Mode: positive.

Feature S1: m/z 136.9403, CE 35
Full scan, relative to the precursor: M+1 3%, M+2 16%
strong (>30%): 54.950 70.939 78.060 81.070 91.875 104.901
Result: Unassigned. RT = 20.6 min

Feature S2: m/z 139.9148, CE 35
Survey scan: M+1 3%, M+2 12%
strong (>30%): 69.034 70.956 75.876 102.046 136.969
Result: Not annotated. RT = 21.0 min

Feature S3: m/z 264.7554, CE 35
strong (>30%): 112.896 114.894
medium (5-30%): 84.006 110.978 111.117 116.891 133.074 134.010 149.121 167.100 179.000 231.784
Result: Unknown. RT = 21.0 min

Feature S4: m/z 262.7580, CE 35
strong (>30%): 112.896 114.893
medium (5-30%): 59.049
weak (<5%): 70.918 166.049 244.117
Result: Unknown. RT = 21.3 min

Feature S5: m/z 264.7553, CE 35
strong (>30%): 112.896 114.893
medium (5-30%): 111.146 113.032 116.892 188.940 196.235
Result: Unknown. RT = 21.7 min

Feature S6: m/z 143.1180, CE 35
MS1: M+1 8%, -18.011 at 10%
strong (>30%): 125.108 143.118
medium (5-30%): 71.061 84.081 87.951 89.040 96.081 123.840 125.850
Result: Likely formula C7H14N2O ([M+H]+, ion C7H15N2O+). RT = 21.9 min.
Annotated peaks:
m/z 71.061 C3H7N2+ loss of C4H8O
m/z 84.081 C5H10N+ loss of C2H5NO
m/z 96.081 C6H10N+ loss of CH5NO
m/z 125.108 C7H13N2+ loss of H2O
m/z 143.118 C7H15N2O+ precursor

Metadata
Organism: Vibrio cholerae
MS platform: Thermo Fusion Orbitrap
Strain: N16961 background
Genotype: wild type
Method: hilic pos
Material: bacterial cells
Sample metadata: sample source: Bacterial origin
Dataset: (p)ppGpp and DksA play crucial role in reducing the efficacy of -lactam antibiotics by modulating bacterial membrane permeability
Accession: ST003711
